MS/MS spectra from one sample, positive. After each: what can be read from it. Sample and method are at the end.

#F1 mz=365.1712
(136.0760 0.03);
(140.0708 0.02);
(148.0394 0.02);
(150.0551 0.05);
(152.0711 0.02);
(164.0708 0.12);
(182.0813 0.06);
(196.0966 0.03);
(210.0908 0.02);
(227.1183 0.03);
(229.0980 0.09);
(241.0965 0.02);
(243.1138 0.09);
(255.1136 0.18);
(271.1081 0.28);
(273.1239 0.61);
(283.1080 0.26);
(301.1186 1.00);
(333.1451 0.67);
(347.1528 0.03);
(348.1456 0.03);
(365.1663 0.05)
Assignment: Ion C18H25N2O6+, likely [M+H]+ of C18H24N2O6; structure open. Estimated probability 0.95. RT = 5.2 min.
Peak formulas, by exact mass: 150.0551: C8H8NO2+; 164.0708: C9H10NO2+; 182.0813: C9H12NO3+; 229.0980: C13H13N2O2+; 243.1138: C14H15N2O2+; 255.1136: C15H15N2O2+; 271.1081: C15H15N2O3+ loss of C3H10O3; 273.1239: C15H17N2O3+ loss of C3H8O3; 283.1080: C16H15N2O3+ loss of C2H10O3; 301.1186: C16H17N2O4+ loss of C2H8O2; 333.1451: C17H21N2O5+ loss of CH4O

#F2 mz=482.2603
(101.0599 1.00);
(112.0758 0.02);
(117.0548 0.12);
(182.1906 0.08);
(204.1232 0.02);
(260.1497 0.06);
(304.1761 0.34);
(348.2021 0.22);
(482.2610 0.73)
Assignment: Level 4: C21H40NO11+. RT = 4.8 min.
Peak formulas, by exact mass: 101.0599: C5H9O2+; 117.0548: C5H9O3+; 182.1906: C12H24N+; 260.1497: C12H22NO5+; 304.1761: C14H26NO6+; 348.2021: C16H30NO7+; 482.2610: precursor

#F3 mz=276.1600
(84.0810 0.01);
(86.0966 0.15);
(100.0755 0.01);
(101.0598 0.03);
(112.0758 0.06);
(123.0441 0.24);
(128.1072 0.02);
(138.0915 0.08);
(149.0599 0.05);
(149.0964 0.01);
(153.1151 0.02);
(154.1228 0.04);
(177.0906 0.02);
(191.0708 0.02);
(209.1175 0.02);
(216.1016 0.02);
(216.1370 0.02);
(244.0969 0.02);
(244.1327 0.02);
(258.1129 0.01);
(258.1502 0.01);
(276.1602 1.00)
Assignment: Ion C16H22NO3+, likely [M+H]+ of C16H21NO3; structure open. Estimated probability 0.92. RT = 6.7 min.
Structure candidates for C16H21NO3 [M+H]+, most likely first: O=C(C=CCCc1ccc(O)c(O)c1)N1CCCCC1 (in silico) (0.18); not listed (0.82)
Peak formulas, by exact mass: 84.0810: C5H10N+; 86.0966: C5H12N+; 100.0755: C5H10NO+; 101.0598: C5H9O2+; 112.0758: C6H10NO+; 123.0441: C7H7O2+; 128.1072: C7H14NO+; 138.0915: C8H12NO+; 149.0599: C9H9O2+; 149.0964: C10H13O+; 154.1228: C9H16NO+; 177.0906: C11H13O2+ loss of C5H9NO; 191.0708: C11H11O3+ loss of C5H11N; 209.1175: C12H17O3+ loss of C4H5N; 216.1016: C13H14NO2+ loss of C3H8O; 244.1327: C15H18NO2+ loss of CH4O; 276.1602: precursor

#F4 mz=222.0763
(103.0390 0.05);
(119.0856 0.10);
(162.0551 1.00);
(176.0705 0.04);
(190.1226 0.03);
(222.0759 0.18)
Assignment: Ion C11H12NO4+, likely [M+H]+ of C11H11NO4; structure open. Estimated probability 0.94. RT = 4.3 min.
Peak formulas, by exact mass: 103.0390: C4H7O3+; 119.0856: C9H11+; 162.0551: C9H8NO2+ loss of C2H4O2; 222.0759: precursor

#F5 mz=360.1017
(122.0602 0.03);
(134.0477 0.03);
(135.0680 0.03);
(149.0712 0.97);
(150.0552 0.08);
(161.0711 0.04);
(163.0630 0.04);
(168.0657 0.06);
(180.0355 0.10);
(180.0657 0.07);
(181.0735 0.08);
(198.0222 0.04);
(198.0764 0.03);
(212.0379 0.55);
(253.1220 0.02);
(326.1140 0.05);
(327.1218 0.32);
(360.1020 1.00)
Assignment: Omeprazole sulfide 5-carboxylic acid, C17H17N3O4S, [M+H]+, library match (level 2). SMILES COc1ccc2[nH]c(SCc3ncc(C(=O)O)c(OC)c3C)nc2c1. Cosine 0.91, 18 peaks. RT = 4.3 min.
Peak formulas, by exact mass: 122.0602: C7H8NO+; 149.0712: C8H9N2O+ (piece *c1nc2cc(OC)ccc2[nH]1); 150.0552: C8H8NO2+; 161.0711: C9H9N2O+; 180.0657: C9H10NO3+ (piece *Cc1ncc(C(=O)O)c(OC)c1C); 212.0379: C9H10NO3S+ (piece *SCc1ncc(C(=O)O)c(OC)c1C); 326.1140: C17H16N3O4+ loss of H2S; 327.1218: C17H17N3O4+•; 360.1020: precursor

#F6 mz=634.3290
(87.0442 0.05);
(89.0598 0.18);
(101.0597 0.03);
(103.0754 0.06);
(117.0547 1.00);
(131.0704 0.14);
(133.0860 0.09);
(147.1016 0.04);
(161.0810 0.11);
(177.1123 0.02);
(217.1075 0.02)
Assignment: Best formula C26H48O16 as [M+NH4]+; not identified further. RT = 6.3 min.
Peak formulas, by exact mass: 87.0442: C4H7O2+; 89.0598: C4H9O2+; 103.0754: C5H11O2+; 117.0547: C5H9O3+; 131.0704: C6H11O3+; 147.1016: C7H15O3+; 161.0810: C7H13O4+

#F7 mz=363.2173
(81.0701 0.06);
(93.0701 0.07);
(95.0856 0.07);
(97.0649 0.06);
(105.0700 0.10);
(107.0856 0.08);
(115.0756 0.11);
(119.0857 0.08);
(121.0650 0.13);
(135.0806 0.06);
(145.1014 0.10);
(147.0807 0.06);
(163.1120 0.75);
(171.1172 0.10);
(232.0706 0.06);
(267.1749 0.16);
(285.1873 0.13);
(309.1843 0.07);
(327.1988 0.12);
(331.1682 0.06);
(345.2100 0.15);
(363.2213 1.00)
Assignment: Unassigned. RT = 6.0 min

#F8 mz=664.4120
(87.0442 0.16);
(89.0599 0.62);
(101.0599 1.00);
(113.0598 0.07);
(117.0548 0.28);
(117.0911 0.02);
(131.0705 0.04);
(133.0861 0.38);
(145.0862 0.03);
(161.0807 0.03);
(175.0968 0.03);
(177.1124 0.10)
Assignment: Ion C29H62NO15+, likely [M+NH4]+ of C29H58O15; structure open. Estimated probability 0.99. RT = 5.9 min.
Structure candidates for C29H58O15 [M+NH4]+, most likely first: CCOC(=O)CCOCCOCCOCCOCCOCCOCCOCCOCCOCCOCCOCCOCCO (0.43); OCCOCCOCCOCCOCCOCCOCCOCCOCCOCCOCCOCCOCCOCC1CO1 (0.05); CC1(C)OCC(COCOCCOCCOCCOCCOCCOCCOCCOCCOCCOCCOCCO)O1 (0.05); not listed (0.47)
Peak formulas, by exact mass: 87.0442: C4H7O2+; 89.0599: C4H9O2+; 101.0599: C5H9O2+; 113.0598: C6H9O2+; 117.0548: C5H9O3+; 177.1124: C8H17O4+

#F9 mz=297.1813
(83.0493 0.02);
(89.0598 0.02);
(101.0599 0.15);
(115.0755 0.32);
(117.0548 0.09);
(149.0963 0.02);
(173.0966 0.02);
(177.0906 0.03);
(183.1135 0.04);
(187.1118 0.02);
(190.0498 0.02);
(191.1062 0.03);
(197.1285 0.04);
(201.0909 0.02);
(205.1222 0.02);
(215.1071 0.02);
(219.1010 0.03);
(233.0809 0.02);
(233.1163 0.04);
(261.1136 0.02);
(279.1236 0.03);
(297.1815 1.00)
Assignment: Tentative composition C15H25N2O4+. Estimated probability 0.56. RT = 4.2 min.
Peak formulas, by exact mass: 83.0493: C5H7O+; 101.0599: C5H9O2+; 115.0755: C6H11O2+; 117.0548: C5H9O3+; 149.0963: C10H13O+; 173.0966: C12H13O+; 177.0906: C11H13O2+; 183.1135: C9H15N2O2+; 187.1118: C13H15O+; 191.1062: C12H15O2+; 197.1285: C10H17N2O2+; 201.0909: C13H13O2+ loss of C2H12N2O2; 205.1222: C13H17O2+ loss of C2H8N2O2; 215.1071: C14H15O2+ loss of CH10N2O2; 219.1010: C13H15O3+ loss of C2H10N2O; 297.1815: precursor

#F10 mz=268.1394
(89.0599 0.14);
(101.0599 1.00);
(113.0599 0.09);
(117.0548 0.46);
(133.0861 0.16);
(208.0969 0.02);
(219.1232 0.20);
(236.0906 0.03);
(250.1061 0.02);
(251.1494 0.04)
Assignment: Ion C10H22NO7+, likely [M+NH4]+ of C10H18O7; structure open. Estimated probability 0.94. RT = 4.1 min.
Peak formulas, by exact mass: 89.0599: C4H9O2+; 101.0599: C5H9O2+; 113.0599: C6H9O2+; 117.0548: C5H9O3+

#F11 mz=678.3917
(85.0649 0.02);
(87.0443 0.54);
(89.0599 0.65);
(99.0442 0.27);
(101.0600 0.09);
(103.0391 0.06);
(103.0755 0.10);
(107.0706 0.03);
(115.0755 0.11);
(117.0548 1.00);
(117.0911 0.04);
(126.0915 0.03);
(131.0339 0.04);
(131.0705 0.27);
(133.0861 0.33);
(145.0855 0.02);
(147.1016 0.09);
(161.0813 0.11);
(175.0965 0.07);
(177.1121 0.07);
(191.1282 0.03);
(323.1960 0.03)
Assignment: Ion C29H60NO16+, likely [M+NH4]+ of C29H56O16; structure open. Estimated probability 0.94. RT = 6.3 min.
Structure candidates for C29H56O16 [M+NH4]+, most likely first: COC(=O)CCOCCOCCOCCOCCOCCOCCOCCOCCOCCOCCOCCOCC(=O)OC (0.37); COC(=O)CCOCCOCCOCCOCCOCCOCCOCCOCCOCCOCCOCCOCCC(=O)O (0.25); CC(=O)OCCOCCOCCOCCOCCOCCOCCOCCOCCOCCOCCOCCOCCC(=O)O (0.07); COC(=O)COCCOCCOCCOCCOCCOCCOCCOCCOCCOCCOCCOCCOC(C)=O (0.04); not listed (0.27)
Peak formulas, by exact mass: 87.0443: C4H7O2+; 89.0599: C4H9O2+; 99.0442: C5H7O2+; 101.0600: C5H9O2+; 103.0391: C4H7O3+; 103.0755: C5H11O2+; 115.0755: C6H11O2+; 117.0548: C5H9O3+; 131.0705: C6H11O3+; 147.1016: C7H15O3+; 161.0813: C7H13O4+; 175.0965: C8H15O4+; 177.1121: C8H17O4+

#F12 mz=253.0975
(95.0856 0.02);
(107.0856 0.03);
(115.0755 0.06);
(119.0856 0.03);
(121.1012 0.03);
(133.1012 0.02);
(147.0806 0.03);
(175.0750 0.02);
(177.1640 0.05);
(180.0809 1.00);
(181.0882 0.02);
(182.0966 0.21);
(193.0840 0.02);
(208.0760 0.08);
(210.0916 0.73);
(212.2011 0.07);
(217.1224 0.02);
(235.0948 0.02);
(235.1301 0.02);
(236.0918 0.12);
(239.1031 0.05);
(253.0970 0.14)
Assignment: Ion C15H13N2O2+, likely [M+H]+ of C15H12N2O2; structure open. Estimated probability 0.94. RT = 4.9 min.
Peak formulas, by exact mass: 180.0809: C13H10N+ loss of C2H3NO2; 182.0966: C13H12N+ loss of C2HNO2; 208.0760: C14H10NO+ loss of CH3NO; 210.0916: C14H12NO+ loss of HNCO; 253.0970: precursor

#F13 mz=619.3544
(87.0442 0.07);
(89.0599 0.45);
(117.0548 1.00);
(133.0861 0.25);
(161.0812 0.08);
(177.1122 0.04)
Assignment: The ion is C27H55O15+. Class: Carboxylic acids and derivatives. Estimated probability 0.99. RT = 5.3 min.
Peak formulas, by exact mass: 87.0442: C4H7O2+; 89.0599: C4H9O2+; 117.0548: C5H9O3+; 161.0812: C7H13O4+; 177.1122: C8H17O4+

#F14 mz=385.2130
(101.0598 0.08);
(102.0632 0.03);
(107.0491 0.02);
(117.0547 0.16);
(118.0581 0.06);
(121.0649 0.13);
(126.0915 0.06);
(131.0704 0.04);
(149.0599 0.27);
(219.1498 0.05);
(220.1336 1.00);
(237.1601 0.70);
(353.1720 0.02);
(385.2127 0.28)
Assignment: The ion is C22H29N2O4+. Estimated probability 0.99. RT = 5.8 min.
Peak formulas, by exact mass: 101.0598: C5H9O2+; 117.0547: C5H9O3+; 121.0649: C8H9O+; 126.0915: C7H12NO+; 149.0599: C9H9O2+; 219.1498: C13H19N2O+; 220.1336: C13H18NO2+; 237.1601: C13H21N2O2+; 385.2127: precursor

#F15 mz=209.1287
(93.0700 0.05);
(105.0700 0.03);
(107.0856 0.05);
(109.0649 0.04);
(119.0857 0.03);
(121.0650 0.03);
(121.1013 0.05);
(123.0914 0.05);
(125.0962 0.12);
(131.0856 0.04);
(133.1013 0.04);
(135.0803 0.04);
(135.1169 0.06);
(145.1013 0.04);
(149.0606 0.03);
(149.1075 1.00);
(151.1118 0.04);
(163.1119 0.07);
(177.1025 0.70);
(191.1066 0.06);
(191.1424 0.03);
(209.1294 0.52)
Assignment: The ion is C11H17N2O2+. Estimated probability 0.97. RT = 5.4 min.
Peak formulas, by exact mass: 93.0700: C7H9+; 107.0856: C8H11+; 121.1013: C9H13+ loss of C2H4N2O2; 123.0914: C7H11N2+ loss of C4H6O2; 125.0962: C8H13O+ loss of C3H4N2O; 135.1169: C10H15+ loss of CH2N2O2; 149.1075: C9H13N2+ loss of C2H4O2; 177.1025: C10H13N2O+ loss of CH4O; 209.1294: precursor

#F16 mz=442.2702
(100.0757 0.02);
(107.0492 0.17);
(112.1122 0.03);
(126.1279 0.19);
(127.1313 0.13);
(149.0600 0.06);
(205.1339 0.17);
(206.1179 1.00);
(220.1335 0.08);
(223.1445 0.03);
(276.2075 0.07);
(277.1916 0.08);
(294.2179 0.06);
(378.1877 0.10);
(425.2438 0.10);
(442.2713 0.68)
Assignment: Ion C25H36N3O4+, likely [M+H]+ of C25H35N3O4; structure open. Estimated probability 0.92. RT = 4.4 min.
Structure candidates for C25H35N3O4 [M+H]+, most likely first: NCCCCN(CCCNC(=O)CCc1ccc(O)cc1)C(=O)CCc1ccc(O)cc1 (in silico) (0.16); O=C(CCc1ccc(O)cc1)NCCCCNCCCNC(=O)CCc1ccc(O)cc1 (in silico) (0.06); not listed (0.78)
Peak formulas, by exact mass: 107.0492: C7H7O+; 126.1279: C8H16N+; 149.0600: C9H9O2+; 205.1339: C12H17N2O+; 206.1179: C12H16NO2+; 220.1335: C13H18NO2+; 276.2075: C16H26N3O+; 277.1916: C16H25N2O2+; 294.2179: C16H28N3O2+; 425.2438: C25H33N2O4+ loss of NH3; 442.2713: precursor

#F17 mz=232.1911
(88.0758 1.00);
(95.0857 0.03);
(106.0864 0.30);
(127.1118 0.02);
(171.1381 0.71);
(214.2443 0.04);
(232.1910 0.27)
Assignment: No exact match. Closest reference: Lauryl diethanolamide, CCCCCCCCCCCC(=O)N(CCO)CCO ([M+H]+ 288.2533), shifted by -56.0626 (-C4H8). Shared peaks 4, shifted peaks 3. Ion C12H26NO3+, neutral C12H25NO3. Suggests C4H8 fewer (shorter chain). The scaffold is a hypothesis. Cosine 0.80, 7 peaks. RT = 6.6 min.
Peak formulas, by exact mass: 88.0758: C4H10NO+; 95.0857: C7H11+; 106.0864: C4H12NO2+; 127.1118: C8H15O+; 171.1381: C10H19O2+ loss of C2H7NO; 232.1910: precursor

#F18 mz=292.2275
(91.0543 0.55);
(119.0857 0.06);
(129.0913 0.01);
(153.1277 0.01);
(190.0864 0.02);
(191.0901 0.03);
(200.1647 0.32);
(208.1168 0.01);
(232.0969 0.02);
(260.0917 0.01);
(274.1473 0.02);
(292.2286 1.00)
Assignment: Ion C18H30NO2+, likely [M]+ of C18H30NO2; structure open. Class: Benzene and substituted derivatives. Estimated probability 0.91. RT = 6.7 min.
Structure candidates for C18H30NO2 [M]+, most likely first: C[N+](C)(CCCCCCCCC(=O)O)Cc1ccccc1 (in silico) (0.21); not listed (0.79)
Peak formulas, by exact mass: 91.0543: C7H7+; 119.0857: C9H11+; 200.1647: C11H22NO2+ loss of C7H8; 292.2286: precursor

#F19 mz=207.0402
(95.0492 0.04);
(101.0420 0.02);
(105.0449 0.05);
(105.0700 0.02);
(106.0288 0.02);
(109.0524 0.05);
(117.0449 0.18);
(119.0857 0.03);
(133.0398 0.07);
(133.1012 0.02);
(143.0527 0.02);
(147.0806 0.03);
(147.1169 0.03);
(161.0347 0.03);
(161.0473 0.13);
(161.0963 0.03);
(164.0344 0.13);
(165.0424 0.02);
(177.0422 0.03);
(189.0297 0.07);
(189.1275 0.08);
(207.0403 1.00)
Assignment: Ion C9H7N2O4+, likely [M+H]+ of C9H6N2O4; structure open. Estimated probability 1.00. RT = 4.7 min.
Peak formulas, by exact mass: 95.0492: C6H7O+; 105.0449: C6H5N2+; 106.0288: C6H4NO+; 109.0524: C6H7NO+•; 117.0449: C7H5N2+ loss of C2H2O4; 133.0398: C7H5N2O+ loss of C2H2O3; 161.0347: C8H5N2O2+ loss of CH2O2; 164.0344: C8H6NO3+ loss of HNCO; 189.0297: C9H5N2O3+ loss of H2O; 207.0403: precursor

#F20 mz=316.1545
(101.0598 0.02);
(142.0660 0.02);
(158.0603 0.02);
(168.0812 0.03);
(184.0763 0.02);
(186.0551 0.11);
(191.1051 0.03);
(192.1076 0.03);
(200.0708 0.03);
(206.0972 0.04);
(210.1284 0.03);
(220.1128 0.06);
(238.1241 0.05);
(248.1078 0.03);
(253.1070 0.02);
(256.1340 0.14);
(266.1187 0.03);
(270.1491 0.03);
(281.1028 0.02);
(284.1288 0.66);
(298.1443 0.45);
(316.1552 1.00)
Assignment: Ion C18H22NO4+, likely [M+H]+ of C18H21NO4; structure open. Estimated probability 0.98. RT = 4.3 min.
Peak formulas, by exact mass: 168.0812: C12H10N+; 186.0551: C11H8NO2+; 200.0708: C12H10NO2+; 206.0972: C15H12N+; 210.1284: C15H16N+; 220.1128: C16H14N+ loss of C2H8O4; 256.1340: C16H18NO2+ loss of C2H4O2; 270.1491: C17H20NO2+ loss of CH2O2; 284.1288: C17H18NO3+ loss of CH4O; 298.1443: C18H20NO3+ loss of H2O; 316.1552: precursor

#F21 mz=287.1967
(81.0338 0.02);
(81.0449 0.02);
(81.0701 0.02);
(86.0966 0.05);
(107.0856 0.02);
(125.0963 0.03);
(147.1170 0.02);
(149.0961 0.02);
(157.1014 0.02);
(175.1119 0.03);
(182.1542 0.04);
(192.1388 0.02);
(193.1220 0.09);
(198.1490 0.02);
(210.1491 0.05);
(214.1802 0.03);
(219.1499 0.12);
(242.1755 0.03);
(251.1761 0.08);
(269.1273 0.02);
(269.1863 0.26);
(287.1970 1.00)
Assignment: Tentative composition C14H27N2O4+. Estimated probability 0.82. RT = 5.0 min.
Peak formulas, by exact mass: 81.0338: C5H5O+; 81.0449: C4H5N2+; 81.0701: C6H9+; 86.0966: C5H12N+; 107.0856: C8H11+; 125.0963: C8H13O+; 147.1170: C11H15+; 149.0961: C10H13O+; 157.1014: C12H13+; 175.1119: C12H15O+; 182.1542: C11H20NO+; 192.1388: C12H18NO+ loss of C2H9NO3; 193.1220: C12H17O2+ loss of C2H10N2O2; 198.1490: C11H20NO2+ loss of C3H7NO2; 210.1491: C12H20NO2+ loss of C2H7NO2; 214.1802: C12H24NO2+ loss of C2H3NO2; 219.1499: C13H19N2O+ loss of CH8O3; 242.1755: C13H24NO3+ loss of CH3NO; 251.1761: C14H23N2O2+ loss of 2 H2O; 269.1863: C14H25N2O3+ loss of H2O; 287.1970: precursor

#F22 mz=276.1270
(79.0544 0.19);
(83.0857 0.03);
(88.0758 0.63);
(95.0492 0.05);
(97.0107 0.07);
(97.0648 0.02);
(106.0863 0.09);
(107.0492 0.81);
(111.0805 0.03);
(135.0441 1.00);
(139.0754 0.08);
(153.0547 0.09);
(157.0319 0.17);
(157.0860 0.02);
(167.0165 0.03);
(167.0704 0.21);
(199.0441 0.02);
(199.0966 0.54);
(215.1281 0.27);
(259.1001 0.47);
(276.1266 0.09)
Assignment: The ion is C12H22NO4S+. Estimated probability 0.93. RT = 4.5 min.
Peak formulas, by exact mass: 79.0544: C6H7+; 95.0492: C6H7O+; 97.0107: C5H5S+; 107.0492: C7H7O+; 135.0441: C8H7O2+; 139.0754: C8H11O2+; 153.0547: C8H9O3+; 157.0319: C7H9O2S+; 167.0704: C9H11O3+; 199.0966: C10H15O4+ loss of C2H7NS; 215.1281: C11H19O4+ loss of CH3NS; 259.1001: C12H19O4S+ loss of NH3; 276.1266: precursor

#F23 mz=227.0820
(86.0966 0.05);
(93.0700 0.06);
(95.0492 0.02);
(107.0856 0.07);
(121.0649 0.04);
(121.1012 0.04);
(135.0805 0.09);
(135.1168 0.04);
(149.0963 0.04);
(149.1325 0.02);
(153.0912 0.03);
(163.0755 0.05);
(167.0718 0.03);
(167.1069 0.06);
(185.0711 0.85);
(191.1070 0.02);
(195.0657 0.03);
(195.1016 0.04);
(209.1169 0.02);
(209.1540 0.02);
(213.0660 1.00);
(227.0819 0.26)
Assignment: Ion C13H11N2O2+, likely [M+H]+ of C13H10N2O2; structure open. Estimated probability 0.97. RT = 5.7 min.
Structure candidates for C13H10N2O2 [M+H]+, most likely first: methyl 9H-pyrido[3,4-b]indole-3-carboxylate, COC(=O)c1cc2c(cn1)[nH]c1ccccc12 (0.42); COC(=O)c1nccc2c1[nH]c1ccccc12 (0.16); methyl 1H-benzo[f]benzimidazole-2-carboxylate, COC(=O)c1nc2cc3ccccc3cc2[nH]1 (0.04); not listed (0.38)
Peak formulas, by exact mass: 185.0711: C11H9N2O+ loss of C2H2O; 213.0660: C12H9N2O2+ loss of CH2; 227.0819: precursor

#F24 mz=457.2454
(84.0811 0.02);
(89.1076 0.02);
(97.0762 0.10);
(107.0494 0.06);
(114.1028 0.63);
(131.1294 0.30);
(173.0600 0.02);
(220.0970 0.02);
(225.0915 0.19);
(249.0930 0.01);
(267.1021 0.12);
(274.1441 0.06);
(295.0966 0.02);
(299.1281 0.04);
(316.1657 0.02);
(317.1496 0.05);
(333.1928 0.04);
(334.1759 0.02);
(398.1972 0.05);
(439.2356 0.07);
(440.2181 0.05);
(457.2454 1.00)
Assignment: Ion C24H33N4O5+, likely [M+H]+ of C24H32N4O5; structure open. Estimated probability 0.93. RT = 6.2 min.
Peak formulas, by exact mass: 97.0762: C5H9N2+; 107.0494: C7H7O+; 114.1028: C5H12N3+; 131.1294: C5H15N4+; 225.0915: C15H13O2+; 267.1021: C17H15O3+; 274.1441: C16H20NO3+; 299.1281: C18H19O4+; 317.1496: C17H21N2O4+; 333.1928: C17H25N4O3+; 398.1972: C23H28NO5+ loss of CH5N3; 439.2356: C24H31N4O4+ loss of H2O; 440.2181: C24H30N3O5+ loss of NH3; 457.2454: precursor

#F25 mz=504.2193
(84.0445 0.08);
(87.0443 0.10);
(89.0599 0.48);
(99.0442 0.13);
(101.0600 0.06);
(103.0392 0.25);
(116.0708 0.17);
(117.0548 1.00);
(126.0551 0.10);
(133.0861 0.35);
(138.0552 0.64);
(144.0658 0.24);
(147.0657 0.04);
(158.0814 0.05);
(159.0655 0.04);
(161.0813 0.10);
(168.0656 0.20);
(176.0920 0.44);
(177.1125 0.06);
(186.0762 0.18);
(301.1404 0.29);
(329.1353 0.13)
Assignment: The ion is C21H34N3O11+. Estimated probability 0.97. RT = 4.3 min.
Peak formulas, by exact mass: 84.0445: C4H6NO+; 87.0443: C4H7O2+; 89.0599: C4H9O2+; 99.0442: C5H7O2+; 101.0600: C5H9O2+; 103.0392: C4H7O3+; 116.0708: C5H10NO2+; 117.0548: C5H9O3+; 126.0551: C6H8NO2+; 138.0552: C7H8NO2+; 144.0658: C6H10NO3+; 158.0814: C7H12NO3+; 161.0813: C7H13O4+; 168.0656: C8H10NO3+; 176.0920: C7H14NO4+; 177.1125: C8H17O4+; 186.0762: C8H12NO4+; 301.1404: C13H21N2O6+; 329.1353: C14H21N2O7+

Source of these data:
Source given for the study: environmental samples
Acquired on: Q Exactive
Preparation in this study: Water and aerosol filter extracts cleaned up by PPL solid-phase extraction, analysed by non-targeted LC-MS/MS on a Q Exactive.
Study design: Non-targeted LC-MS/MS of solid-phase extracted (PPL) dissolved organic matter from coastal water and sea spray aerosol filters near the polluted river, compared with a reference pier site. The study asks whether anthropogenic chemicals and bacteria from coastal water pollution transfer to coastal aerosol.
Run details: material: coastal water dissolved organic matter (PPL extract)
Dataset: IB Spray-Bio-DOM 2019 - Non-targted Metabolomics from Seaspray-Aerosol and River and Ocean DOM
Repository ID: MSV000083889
